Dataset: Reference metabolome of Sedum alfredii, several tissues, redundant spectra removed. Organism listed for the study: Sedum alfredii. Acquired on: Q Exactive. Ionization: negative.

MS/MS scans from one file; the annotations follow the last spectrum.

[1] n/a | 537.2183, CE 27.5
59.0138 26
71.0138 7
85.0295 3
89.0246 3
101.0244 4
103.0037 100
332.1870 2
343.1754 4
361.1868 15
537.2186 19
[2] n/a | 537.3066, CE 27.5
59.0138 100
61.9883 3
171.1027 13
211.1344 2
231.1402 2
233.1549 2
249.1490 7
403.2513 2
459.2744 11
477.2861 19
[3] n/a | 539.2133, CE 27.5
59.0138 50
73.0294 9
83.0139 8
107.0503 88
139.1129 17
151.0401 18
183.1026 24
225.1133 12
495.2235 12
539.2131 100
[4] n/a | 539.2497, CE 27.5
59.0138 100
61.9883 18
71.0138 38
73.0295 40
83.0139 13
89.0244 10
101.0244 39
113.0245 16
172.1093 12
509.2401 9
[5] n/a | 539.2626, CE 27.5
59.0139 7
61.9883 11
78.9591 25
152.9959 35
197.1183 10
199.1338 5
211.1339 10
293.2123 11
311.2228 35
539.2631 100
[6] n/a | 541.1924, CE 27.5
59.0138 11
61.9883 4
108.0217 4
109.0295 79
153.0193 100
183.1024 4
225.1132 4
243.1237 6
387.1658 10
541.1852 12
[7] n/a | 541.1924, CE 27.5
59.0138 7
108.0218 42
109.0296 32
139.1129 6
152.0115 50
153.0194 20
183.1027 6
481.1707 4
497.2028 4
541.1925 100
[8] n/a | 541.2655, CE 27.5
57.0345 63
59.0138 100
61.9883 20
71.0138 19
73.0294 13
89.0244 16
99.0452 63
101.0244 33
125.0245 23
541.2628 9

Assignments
1 (537.2183): Ion C23H37O14-, likely [M-H]- of C23H38O14; structure open. Estimated probability 0.98.
Peak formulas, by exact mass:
59.0138: C2H3O2-
71.0138: C3H3O2-
103.0037: C3H3O4-
361.1868: C17H29O8- (C6H8O6 lost)
537.2186: precursor
Ranked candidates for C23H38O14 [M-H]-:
CCC=C(C)CCC(OC1OC(C(=O)O)C(O)C(O)C1O)C(C)(C)OC1OC(C(=O)O)C(O)C(O)C1O, p=19%
CC(CCCCCCC=CC(=O)OC1OC(C(=O)O)C(O)C(O)C1O)OC1OC(CO)C(O)C(O)C1O (in silico), p=4%
not listed, p=77%
2 (537.3066): The ion is C29H45O9-. Estimated probability 0.99.
Peak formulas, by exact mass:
59.0138: C2H3O2-
171.1027: C9H15O3-
477.2861: C27H41O7- (C2H4O2 lost)
3 (539.2133): Ion C26H35O12-, likely [M-H]- of C26H36O12; structure open. Estimated probability 0.96.
Peak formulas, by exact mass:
59.0138: C2H3O2-
73.0294: C3H5O2-
83.0139: C4H3O2-
107.0503: C7H7O-
139.1129: C9H15O-
151.0401: C8H7O3-
183.1026: C10H15O3-
225.1133: C12H17O4-
539.2131: precursor
4 (539.2497): The ion is C27H39O11-. Estimated probability 0.99.
Peak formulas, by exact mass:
59.0138: C2H3O2-
71.0138: C3H3O2-
73.0295: C3H5O2-
83.0139: C4H3O2-
89.0244: C3H5O3-
101.0244: C4H5O3-
113.0245: C5H5O3-
509.2401: C26H37O10- (CH2O lost)
5 (539.2626): The ion is C24H44O11P-.
Peak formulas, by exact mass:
59.0139: C2H3O2-
78.9591: O3P-
152.9959: C3H6O5P-
197.1183: C11H17O3-
199.1338: C11H19O3-
211.1339: C12H19O3-
293.2123: C18H29O3-
311.2228: C18H31O4-
539.2631: precursor
6 (541.1924): Ion C25H33O13-, likely [M-H]- of C25H34O13; structure open. Estimated probability 0.95.
Peak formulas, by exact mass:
59.0138: C2H3O2-
109.0295: C6H5O2-
153.0193: C7H5O4-
183.1024: C10H15O3-
225.1132: C12H17O4-
243.1237: C12H19O5-
7 (541.1924): Ion C25H33O13-, likely [M-H]- of C25H34O13; structure open. Estimated probability 0.99.
Peak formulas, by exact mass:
59.0138: C2H3O2-
108.0218: C6H4O2-•
109.0296: C6H5O2-
139.1129: C9H15O-
152.0115: C7H4O4-•
153.0194: C7H5O4-
183.1027: C10H15O3-
497.2028: C24H33O11- (CO2 lost)
541.1925: precursor
8 (541.2655): The ion is C27H41O11-. Estimated probability 1.00.
Peak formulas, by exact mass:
57.0345: C3H5O-
59.0138: C2H3O2-
71.0138: C3H3O2-
73.0294: C3H5O2-
89.0244: C3H5O3-
99.0452: C5H7O2-
101.0244: C4H5O3-
125.0245: C6H5O3-
541.2628: precursor
